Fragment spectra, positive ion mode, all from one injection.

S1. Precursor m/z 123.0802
67.0542	35	C5H7+ loss of C3H4O
79.0177	16	C5H3O+ loss of C3H8
80.0494	12
81.0334	100	C5H5O+ loss of C3H6
81.0697	13	C6H9+ loss of C2H2O
93.0698	10	C7H9+ loss of CH2O
95.0490	34	C6H7O+ loss of C2H4
95.0853	43	C7H11+ loss of CO
96.0442	9
123.0801	71	C8H11O+ (precursor)
The ion is C8H11O+. Estimated probability 1.00. RT 257 s.

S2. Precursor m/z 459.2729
95.0853	11	C7H11+
123.0802	9	C8H11O+
193.0831	23
291.1222	11	C16H19O5+ loss of C11H20O
327.1946	39	C21H27O3+ loss of C6H12O3
405.2414	26	C27H33O3+ loss of 3 H2O
423.2517	87	C27H35O4+ loss of 2 H2O
424.2555	18
441.2622	49	C27H37O5+ loss of H2O
459.2734	100	C27H39O6+ (precursor)
The ion is C27H39O6+. Likely class: Steroids and steroid derivatives. Estimated probability 0.99. RT 242 s.

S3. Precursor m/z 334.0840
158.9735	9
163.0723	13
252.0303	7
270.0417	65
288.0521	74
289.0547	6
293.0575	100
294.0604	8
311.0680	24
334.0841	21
No confident match or formula. RT 237 s.

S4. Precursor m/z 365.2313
59.0493	100	C3H7O+
107.0853	43	C8H11+
109.1010	45	C8H13+
115.0752	80	C6H11O2+
123.0438	60	C7H7O2+
141.0543	71	C7H9O3+
175.0750	48	C11H11O2+ loss of C10H22O3
205.1333	46
249.1237	54
329.2104	80	C21H29O3+ loss of 2 H2O
The ion is C21H33O5+. Estimated probability 1.00. RT 256 s.

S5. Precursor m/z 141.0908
67.0542	12	C5H7+ loss of C3H6O2
81.0334	6	C5H5O+ loss of C3H8O
81.0698	13	C6H9+ loss of C2H4O2
95.0854	100	C7H11+ loss of CH2O2
96.0887	6
100.0391	9
115.0388	10
123.0802	16	C8H11O+ loss of H2O
125.0231	5
141.0906	8	C8H13O2+ (precursor)
The ion is C8H13O2+. Estimated probability 1.00. RT 250 s.

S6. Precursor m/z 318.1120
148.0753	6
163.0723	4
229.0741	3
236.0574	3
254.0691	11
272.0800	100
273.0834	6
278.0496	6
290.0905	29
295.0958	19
Not annotated. RT 236 s.

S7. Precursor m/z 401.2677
81.0697	80	C6H9+
93.0697	71	C7H9+
95.0853	100	C7H11+
107.0853	78	C8H11+
119.0853	61	C9H11+
121.1009	63	C9H13+
133.1009	74	C10H13+
365.2464	65	C25H33O2+ loss of 2 H2O
383.2571	70	C25H35O3+ loss of H2O
401.2676	100	C25H37O4+ (precursor)
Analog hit: terpestacin | CC1=CCC2(C)C(=O)C(=O)C(=C(C)CO)C2CCC(C)C(O)CCC(C)=CCC1 | [M+H]+ | delta -2.0157 | -H2. That gives C25H36O4 ([M+H]+). Most simply two fewer hydrogens (one more ring or double bond), position undetermined. Treat the relationship as a lead only. RT 253 s.

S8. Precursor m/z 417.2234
58.0653	2
93.0698	3	C7H9+
134.0961	4
177.0520	2	C8H10NaO3+
219.1741	3	C15H23O+ loss of C7H11NaO5
263.1613	35	C14H24NaO3+ loss of C8H10O3
264.1651	3
349.0588	2
367.0693	5
417.2241	100	C22H34NaO6+ (precursor)
C22H34NaO6+; most likely C22H34O6 as [M+Na]+. No structure assigned. Estimated probability 0.92. RT 235 s.
Chance of each structure for C22H34O6 [M+Na]+: Guignardone W, COC1CC(O)C2=C(CC3C(C(C)=CCC(O)C(C)(C)O)CCC3(C)O2)C1=O, p=0.25; something else, p=0.75

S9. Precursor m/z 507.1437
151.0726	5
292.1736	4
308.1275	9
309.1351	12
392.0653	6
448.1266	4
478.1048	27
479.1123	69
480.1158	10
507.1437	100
No confident match or formula. RT 241 s.

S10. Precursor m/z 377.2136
163.0723	51	C6H7N6+
177.0880	100	C7H9N6+
178.0922	6
207.0986	90	C8H11N6O+ loss of C6H18O5
208.1019	6
239.1248	15
253.1406	5
269.1348	13
283.1510	17	C11H19N6O3+ loss of C3H10O3
359.1461	5
C14H28N6O6, [M+H]+, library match (level 2). SMILES COCN(CO)c1nc(N(COC)COC)nc(N(COC)COC)n1. RT 241 s.

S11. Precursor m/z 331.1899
95.0489	31	C6H7O+
109.0646	100	C7H9O+
123.0438	40	C7H7O2+
133.1009	39	C10H13+ loss of C10H14O4
141.0543	37	C7H9O3+ loss of C13H18O
173.1320	38	C13H17+ loss of C7H10O4
191.1426	32	C13H19O+ loss of C7H8O3
221.1166	31	C13H17O3+ loss of C7H10O
273.1480	30	C17H21O3+ loss of C3H6O
331.1891	75	C20H27O4+ (precursor)
The ion is C20H27O4+. Estimated probability 1.00. RT 257 s.

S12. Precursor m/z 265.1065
83.0490	7	C5H7O+ loss of C9H10O4
135.0438	6	C8H7O2+ loss of C6H10O3
139.0388	27	C7H7O3+ loss of C7H10O2
159.0800	7	C11H11O+ loss of C3H6O4
191.1064	10	C12H15O2+ loss of C2H2O3
203.1063	100	C13H15O2+ loss of CH2O3
204.1097	7
219.1012	9	C13H15O3+ loss of CH2O2
247.0960	59	C14H15O4+ loss of H2O
265.1065	10	C14H17O5+ (precursor)
The ion is C14H17O5+. Estimated probability 1.00. RT 253 s.

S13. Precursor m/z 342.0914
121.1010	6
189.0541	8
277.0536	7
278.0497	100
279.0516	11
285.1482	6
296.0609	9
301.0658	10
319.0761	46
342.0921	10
No annotation. RT 245 s.

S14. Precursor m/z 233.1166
85.0282	25	C4H5O2+ loss of C10H12O
93.0697	24	C7H9+ loss of C7H8O3
101.0232	23	C4H5O3+ loss of C10H12
105.0697	20	C8H9+ loss of C6H8O3
107.0489	24	C7H7O+ loss of C7H10O2
133.0645	34	C9H9O+ loss of C5H8O2
139.0388	18	C7H7O3+ loss of C7H10
173.0957	53	C12H13O+ loss of C2H4O2
187.1114	22	C13H15O+ loss of CH2O2
233.1166	100	C14H17O3+ (precursor)
The ion is C14H17O3+. Estimated probability 1.00. RT 256 s.

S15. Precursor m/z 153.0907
55.0181	12	C3H3O+ loss of C6H10O
93.0697	18	C7H9+ loss of C2H4O2
97.0283	12	C5H5O2+ loss of C4H8
107.0853	23	C8H11+ loss of CH2O2
110.0598	34
111.0802	42	C7H11O+ loss of C2H2O
115.0387	18
125.0958	27	C8H13O+ loss of CO
135.0801	41	C9H11O+ loss of H2O
153.0906	100	C9H13O2+ (precursor)
The ion is C9H13O2+. Possibly formed in the source. Estimated probability 1.00. RT 239 s.

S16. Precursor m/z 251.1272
57.0337	16	C3H5O+ loss of C11H14O3
99.0439	17	C5H7O2+ loss of C9H12O2
125.0231	17	C6H5O3+ loss of C8H14O
151.0387	50	C8H7O3+ loss of C6H12O
153.0907	11	C9H13O2+ loss of C5H6O2
179.0700	100	C10H11O3+ loss of C4H8O
197.0805	85	C10H13O4+ loss of C4H6
205.0856	8	C12H13O3+ loss of C2H6O
233.0804	12
251.1274	18	C14H19O4+ (precursor)
C14H19O4+; most likely C14H18O4 as [M+H]+. No structure assigned. Estimated probability 0.84. RT 243 s.

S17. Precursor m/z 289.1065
91.0540	7	C7H7+ loss of C9H10O5
93.0697	37	C7H9+ loss of C9H8O5
103.0540	4	C8H7+ loss of C8H10O5
121.0645	100	C8H9O+ loss of C8H8O4
167.0335	11	C8H7O4+ loss of C8H10O
193.0491	5	C10H9O4+ loss of C6H8O
205.0491	7	C11H9O4+ loss of C5H8O
243.1010	6	C15H15O3+ loss of CH2O2
271.0962	5	C16H15O4+ loss of H2O
289.1067	11	C16H17O5+ (precursor)
The ion is C16H17O5+. Estimated probability 1.00. RT 234 s.

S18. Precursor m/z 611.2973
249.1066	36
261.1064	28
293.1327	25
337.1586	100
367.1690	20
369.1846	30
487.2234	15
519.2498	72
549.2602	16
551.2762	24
Unknown. RT 238 s.

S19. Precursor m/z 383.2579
93.0697	27	C7H9+
107.0853	31	C8H11+
119.0853	23	C9H11+
121.1010	25	C9H13+
133.1010	24	C10H13+
147.1164	24	C11H15+
201.1634	27	C15H21+ loss of C10H14O3
215.1265	30
365.2470	48	C25H33O2+ loss of H2O
383.2566	100	C25H35O3+ (precursor)
The ion is C25H35O3+. Estimated probability 0.96. RT 244 s.

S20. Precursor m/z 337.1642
81.0698	21	C6H9+
205.0492	25	C11H9O4+ loss of C7H16O2
213.0905	18
226.9507	19
231.1012	22	C14H15O3+ loss of C4H10O3
240.9663	51
245.1167	45	C15H17O3+ loss of C3H8O3
273.1117	55	C16H17O4+ loss of C2H8O2
291.1221	100	C16H19O5+ loss of C2H6O
293.1713	18
C18H25O6+; most likely C18H24O6 as [M+H]+. No structure assigned. Estimated probability 0.98. RT 255 s.

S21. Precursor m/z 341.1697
81.0697	8	C6H9+
84.0806	11	C5H10N+
168.1015	35	C9H14NO2+ loss of C7H11NO4
184.1328	7	C10H18NO2+ loss of C6H7NO4
267.1697	55	C14H23N2O3+ loss of C2H2O3
268.1731	5
295.1643	45	C15H23N2O4+ loss of CH2O2
313.1750	50	C15H25N2O5+ loss of CO
323.1591	17	C16H23N2O5+ loss of H2O
341.1696	100	C16H25N2O6+ (precursor)
C16H25N2O6+; most likely C16H24N2O6 as [M+H]+. No structure assigned. Estimated probability 0.86. RT 251 s.

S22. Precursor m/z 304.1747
69.0334	4
81.0697	16	C6H9+
95.0854	4
113.0595	100	C6H9O2+ loss of C8H17NO4
113.0957	8	C7H13O+ loss of C7H13NO5
114.0628	3
189.0541	3
258.0648	3
272.0798	4
273.1116	6
The ion is C14H26NO6+. Likely class: Carboxylic acids and derivatives. Estimated probability 0.99. RT 248 s.

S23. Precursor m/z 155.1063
58.0653	8
67.0542	14	C5H7+ loss of C4H8O2
81.0697	89	C6H9+ loss of C3H6O2
95.0853	100	C7H11+ loss of C2H4O2
109.0282	8
113.9634	12
123.0801	22	C8H11O+ loss of CH4O
127.0387	17
131.9740	8
137.0231	26
The ion is C9H15O2+. Estimated probability 1.00. RT 250 s.

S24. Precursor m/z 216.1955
69.0699	24	C5H9+ loss of C7H17NO2
81.0697	33	C6H9+ loss of C6H17NO2
83.0854	53	C6H11+ loss of C6H15NO2
95.0854	23	C7H11+ loss of C5H15NO2
97.1010	42	C7H13+ loss of C5H13NO2
107.0854	32	C8H11+ loss of C4H15NO2
163.1478	100	C12H19+ loss of 2 H2O + NH3
181.1584	54	C12H21O+ loss of H2O + NH3
198.1850	29	C12H24NO+ loss of H2O
216.1955	25	C12H26NO2+ (precursor)
The ion is C12H26NO2+. Estimated probability 1.00. RT 256 s.

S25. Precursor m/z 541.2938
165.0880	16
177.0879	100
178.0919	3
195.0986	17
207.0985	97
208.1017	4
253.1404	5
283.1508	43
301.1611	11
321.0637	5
Unknown. RT 253 s.

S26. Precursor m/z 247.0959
83.0489	23	C5H7O+ loss of C9H8O3
135.0438	29	C8H7O2+ loss of C6H8O2
139.0387	100	C7H7O3+ loss of C7H8O
140.0420	4
203.1062	6	C13H15O2+ loss of CO2
219.1010	5	C13H15O3+ loss of CO
247.0959	60	C14H15O4+ (precursor)
The ion is C14H15O4+. Estimated probability 1.00. RT 251 s.

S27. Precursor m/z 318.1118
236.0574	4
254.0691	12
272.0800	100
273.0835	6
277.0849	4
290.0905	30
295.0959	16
Unknown. RT 247 s.

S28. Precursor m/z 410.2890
109.1010	11	C8H13+
123.0437	13	C7H7O2+
141.0543	14	C7H9O3+
189.1633	26	C14H21+
221.1166	20	C13H17O3+ loss of C10H23NO2
311.1998	15	C21H27O2+ loss of C2H13NO3
329.2102	60	C21H29O3+ loss of C2H11NO2
347.2206	100	C21H31O4+ loss of C2H9NO
348.2240	13
365.2312	22	C21H33O5+ loss of C2H7N
C23H40NO5+; most likely C23H36O5 as [M+NH4]+. No structure assigned. Estimated probability 0.96. RT 233 s.

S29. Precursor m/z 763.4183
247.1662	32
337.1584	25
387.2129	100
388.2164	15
Not annotated. RT 232 s.

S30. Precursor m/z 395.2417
123.0438	97	C7H7O2+
145.1010	53	C11H13+
187.1482	59	C14H19+
205.1584	49	C14H21O+ loss of C8H14O5
327.1943	55	C21H27O3+ loss of CH8O3
341.2107	65	C22H29O3+ loss of 3 H2O
352.1135	46
359.2212	74	C22H31O4+ loss of 2 H2O
377.2320	46	C22H33O5+ loss of H2O
395.2432	100	C22H35O6+ (precursor)
The ion is C22H35O6+. Estimated probability 0.99. RT 235 s.

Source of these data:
Sample origin: Alternaria
Acquired on: Q Exactive
Study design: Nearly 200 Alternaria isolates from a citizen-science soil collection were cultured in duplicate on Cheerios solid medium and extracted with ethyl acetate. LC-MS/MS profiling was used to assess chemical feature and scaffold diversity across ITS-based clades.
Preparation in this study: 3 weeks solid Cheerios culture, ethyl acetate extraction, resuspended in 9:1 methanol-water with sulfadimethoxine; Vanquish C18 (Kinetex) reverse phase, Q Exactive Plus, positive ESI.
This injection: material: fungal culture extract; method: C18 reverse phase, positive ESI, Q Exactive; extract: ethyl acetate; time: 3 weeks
Title: Chemical and Genetic Fungal Diversity
MassIVE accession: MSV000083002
